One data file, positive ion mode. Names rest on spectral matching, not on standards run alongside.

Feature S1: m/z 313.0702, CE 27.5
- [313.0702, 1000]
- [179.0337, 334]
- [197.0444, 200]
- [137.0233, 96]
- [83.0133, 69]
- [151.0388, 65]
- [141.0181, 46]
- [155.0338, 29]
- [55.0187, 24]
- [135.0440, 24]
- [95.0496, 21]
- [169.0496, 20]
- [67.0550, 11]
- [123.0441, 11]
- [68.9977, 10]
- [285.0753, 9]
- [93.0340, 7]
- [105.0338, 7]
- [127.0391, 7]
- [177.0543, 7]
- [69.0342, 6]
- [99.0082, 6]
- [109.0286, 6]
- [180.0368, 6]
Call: Likely formula C17H12O6 ([M+H]+, ion C17H13O6+). Estimated probability 0.77.
Annotated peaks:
313.0702 = C17H13O6+ (precursor)
197.0444 = C9H9O5+ loss of C8H4O
179.0337 = C9H7O4+ loss of C8H6O2
155.0338 = C7H7O4+ loss of C10H6O2
151.0388 = C8H7O3+ loss of C9H6O3
141.0181 = C6H5O4+ loss of C11H8O2
137.0233 = C7H5O3+ loss of C10H8O3
135.0440 = C8H7O2+ loss of C9H6O4
95.0496 = C6H7O+
83.0133 = C4H3O2+
55.0187 = C3H3O+

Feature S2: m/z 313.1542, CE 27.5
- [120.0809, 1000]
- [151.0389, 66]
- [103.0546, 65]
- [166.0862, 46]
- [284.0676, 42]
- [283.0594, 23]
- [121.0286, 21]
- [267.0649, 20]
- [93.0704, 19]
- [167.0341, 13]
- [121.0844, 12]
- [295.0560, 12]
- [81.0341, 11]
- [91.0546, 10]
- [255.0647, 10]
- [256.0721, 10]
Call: Phe-Phe, C18H20N2O3, [M+H]+, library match (level 2). SMILES NC(Cc1ccccc1)C(=O)NC(Cc1ccccc1)C(=O)O. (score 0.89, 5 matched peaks).
Annotated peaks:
166.0862 = C9H12NO2+ (piece *NC(Cc1ccccc1)C(=O)O)
120.0809 = C8H10N+ phenylalanine immonium
103.0546 = C8H7+
93.0704 = C7H9+ (piece *Cc1ccccc1)
91.0546 = C7H7+ benzyl/tropylium

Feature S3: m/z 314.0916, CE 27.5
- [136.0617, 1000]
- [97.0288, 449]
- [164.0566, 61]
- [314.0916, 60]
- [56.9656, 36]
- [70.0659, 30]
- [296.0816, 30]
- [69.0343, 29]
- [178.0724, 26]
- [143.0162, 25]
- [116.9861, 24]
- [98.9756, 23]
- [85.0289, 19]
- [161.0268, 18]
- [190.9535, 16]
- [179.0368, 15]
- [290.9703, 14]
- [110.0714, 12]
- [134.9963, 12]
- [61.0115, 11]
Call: Level 3: C11H15N5O4S | [M+H]+ | 5'-Deoxy-5'-(methylsulfinyl)adenosine or isomer | CS(=O)CC1OC(n2cnc3c(N)ncnc32)C(O)C1O. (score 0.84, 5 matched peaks).
Annotated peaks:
314.0916 = C11H16N5O4S+ (precursor)
178.0724 = C7H8N5O+ loss of C4H8O3S
164.0566 = C6H6N5O+ loss of C5H10O3S
143.0162 = C6H7O2S+ loss of C5H9N5O2
136.0617 = C5H6N5+ loss of C6H10O4S
97.0288 = C5H5O2+
70.0659 = C4H8N+
69.0343 = C4H5O+
61.0115 = C2H5S+

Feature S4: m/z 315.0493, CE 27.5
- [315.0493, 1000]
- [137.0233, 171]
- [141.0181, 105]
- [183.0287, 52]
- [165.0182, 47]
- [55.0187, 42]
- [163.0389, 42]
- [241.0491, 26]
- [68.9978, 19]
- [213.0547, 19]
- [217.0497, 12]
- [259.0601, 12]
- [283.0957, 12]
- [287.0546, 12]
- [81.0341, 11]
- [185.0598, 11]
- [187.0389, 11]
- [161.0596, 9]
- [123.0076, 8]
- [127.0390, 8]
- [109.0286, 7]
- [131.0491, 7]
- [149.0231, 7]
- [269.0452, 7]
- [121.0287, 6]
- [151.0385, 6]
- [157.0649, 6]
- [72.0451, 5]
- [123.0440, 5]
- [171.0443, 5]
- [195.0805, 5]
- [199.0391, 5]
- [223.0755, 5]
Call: Composition C16H11O7+; not identified further. Estimated probability 1.00.
Annotated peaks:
315.0493 = C16H11O7+ (precursor)
287.0546 = C15H11O6+ loss of CO
269.0452 = C15H9O5+ loss of CH2O2
259.0601 = C14H11O5+ loss of C2O2
241.0491 = C14H9O4+ loss of C2H2O3
217.0497 = C12H9O4+ loss of C4H2O3
213.0547 = C13H9O3+ loss of C3H2O4
187.0389 = C11H7O3+ loss of C5H4O4
185.0598 = C12H9O2+ loss of C4H2O5
183.0287 = C8H7O5+ loss of C8H4O2
165.0182 = C8H5O4+ loss of C8H6O3
163.0389 = C9H7O3+ loss of C7H4O4
149.0231 = C8H5O3+ loss of C8H6O4
141.0181 = C6H5O4+ loss of C10H6O3
137.0233 = C7H5O3+ loss of C9H6O4
131.0491 = C9H7O+ loss of C7H4O6
109.0286 = C6H5O2+
81.0341 = C5H5O+
68.9978 = C3HO2+
55.0187 = C3H3O+

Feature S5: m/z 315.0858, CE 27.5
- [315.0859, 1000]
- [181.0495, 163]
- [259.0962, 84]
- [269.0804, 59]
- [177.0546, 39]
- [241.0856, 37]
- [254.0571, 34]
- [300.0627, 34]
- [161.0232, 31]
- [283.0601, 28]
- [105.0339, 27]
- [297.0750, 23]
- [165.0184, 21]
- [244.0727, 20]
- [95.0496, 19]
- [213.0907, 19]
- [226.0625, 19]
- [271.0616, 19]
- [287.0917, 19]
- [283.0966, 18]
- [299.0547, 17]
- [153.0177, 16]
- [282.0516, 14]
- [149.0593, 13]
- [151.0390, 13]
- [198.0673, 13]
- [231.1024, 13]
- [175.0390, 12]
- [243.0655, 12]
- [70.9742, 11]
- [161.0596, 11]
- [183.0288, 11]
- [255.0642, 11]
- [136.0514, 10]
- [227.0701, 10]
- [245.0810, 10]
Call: Likely formula C17H14O6 ([M+H]+, ion C17H15O6+). Estimated probability 0.99.
Annotated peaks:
315.0859 = C17H15O6+ (precursor)
300.0627 = C16H12O6+•
299.0547 = C16H11O6+ loss of CH4
297.0750 = C17H13O5+ loss of H2O
287.0917 = C16H15O5+ loss of CO
283.0601 = C16H11O5+ loss of CH4O
269.0804 = C16H13O4+ loss of CH2O2
259.0962 = C15H15O4+ loss of C2O2
254.0571 = C15H10O4+•
245.0810 = C14H13O4+ loss of C3H2O2
244.0727 = C14H12O4+•
243.0655 = C14H11O4+ loss of C3H4O2
241.0856 = C15H13O3+ loss of C2H2O3
231.1024 = C14H15O3+ loss of C3O3
227.0701 = C14H11O3+ loss of C3H4O3
226.0625 = C14H10O3+•
213.0907 = C14H13O2+ loss of C3H2O4
183.0288 = C8H7O5+ loss of C9H8O
181.0495 = C9H9O4+ loss of C8H6O2
177.0546 = C10H9O3+ loss of C7H6O3
175.0390 = C10H7O3+ loss of C7H8O3
165.0184 = C8H5O4+ loss of C9H10O2
161.0596 = C10H9O2+ loss of C7H6O4
161.0232 = C9H5O3+ loss of C8H10O3
153.0177 = C7H5O4+ loss of C10H10O2
151.0390 = C8H7O3+ loss of C9H8O3
149.0593 = C9H9O2+ loss of C8H6O4
105.0339 = C7H5O+
95.0496 = C6H7O+

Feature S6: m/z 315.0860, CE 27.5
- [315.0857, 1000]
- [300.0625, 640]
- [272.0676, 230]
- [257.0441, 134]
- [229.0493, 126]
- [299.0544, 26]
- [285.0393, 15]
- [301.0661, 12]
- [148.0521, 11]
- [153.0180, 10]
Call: Jaranol, C17H14O6, [M+H]+, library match (level 2). SMILES COc1cc(O)c2c(=O)c(OC)c(-c3ccc(O)cc3)oc2c1. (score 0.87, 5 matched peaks).
Annotated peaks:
315.0857 = C17H15O6+ (precursor)
300.0625 = C16H12O6+•
299.0544 = C16H11O6+ loss of CH4
272.0676 = C15H12O5+•
257.0441 = C14H9O5+ loss of C3H6O
229.0493 = C13H9O4+ loss of C4H6O2

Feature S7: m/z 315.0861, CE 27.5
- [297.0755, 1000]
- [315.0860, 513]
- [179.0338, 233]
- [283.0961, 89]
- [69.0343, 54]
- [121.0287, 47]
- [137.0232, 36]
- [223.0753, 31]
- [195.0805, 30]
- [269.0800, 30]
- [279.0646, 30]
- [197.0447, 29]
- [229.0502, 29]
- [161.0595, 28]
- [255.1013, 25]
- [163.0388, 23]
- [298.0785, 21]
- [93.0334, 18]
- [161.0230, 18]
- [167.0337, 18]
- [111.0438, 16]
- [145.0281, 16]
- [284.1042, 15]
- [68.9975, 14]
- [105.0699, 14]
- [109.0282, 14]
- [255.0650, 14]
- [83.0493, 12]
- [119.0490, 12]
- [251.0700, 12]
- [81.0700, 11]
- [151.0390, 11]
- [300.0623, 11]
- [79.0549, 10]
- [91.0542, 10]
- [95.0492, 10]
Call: Likely formula C17H14O6 ([M+H]+, ion C17H15O6+). Estimated probability 0.99.
Annotated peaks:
315.0860 = C17H15O6+ (precursor)
297.0755 = C17H13O5+ loss of H2O
179.0338 = C9H7O4+ loss of C8H8O2
121.0287 = C7H5O2+ loss of C10H10O4
69.0343 = C4H5O+

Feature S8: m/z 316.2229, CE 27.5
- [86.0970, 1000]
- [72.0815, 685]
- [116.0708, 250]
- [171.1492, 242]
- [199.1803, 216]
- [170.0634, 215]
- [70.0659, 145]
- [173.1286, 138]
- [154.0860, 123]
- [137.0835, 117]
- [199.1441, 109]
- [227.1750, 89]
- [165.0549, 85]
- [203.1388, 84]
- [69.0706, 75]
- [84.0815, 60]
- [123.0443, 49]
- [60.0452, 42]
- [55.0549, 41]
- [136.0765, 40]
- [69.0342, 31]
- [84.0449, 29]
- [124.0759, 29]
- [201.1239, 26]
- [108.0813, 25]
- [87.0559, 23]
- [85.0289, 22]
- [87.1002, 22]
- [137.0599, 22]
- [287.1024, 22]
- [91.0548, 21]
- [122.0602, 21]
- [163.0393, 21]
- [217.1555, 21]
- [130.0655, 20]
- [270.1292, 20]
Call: Likely formula C15H29N3O4 ([M+H]+, ion C15H30N3O4+). Estimated probability 0.95.
Annotated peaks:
227.1750 = C12H23N2O2+ loss of C3H7NO2
203.1388 = C9H19N2O3+ loss of C6H11NO
199.1803 = C11H23N2O+ loss of C4H7NO3
199.1441 = C10H19N2O2+ loss of C5H11NO2
173.1286 = C8H17N2O2+ loss of C7H13NO2
171.1492 = C9H19N2O+ loss of C6H11NO3
165.0549 = C9H9O3+ loss of C6H21N3O
154.0860 = C8H12NO2+ loss of C7H18N2O2
137.0835 = C8H11NO+•
136.0765 = C8H10NO+ loss of C7H20N2O3
123.0443 = C7H7O2+ loss of C8H23N3O2
116.0708 = C5H10NO2+
86.0970 = C5H12N+
84.0815 = C5H10N+
72.0815 = C4H10N+
70.0659 = C4H8N+
69.0706 = C5H9+
60.0452 = C2H6NO+
55.0549 = C4H7+

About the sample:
Source given for the study: Cyperus rotundus
Instrument: Q Exactive
Title: Reference metabolome of Cyperus rotundus, several tissues, redundant spectra removed
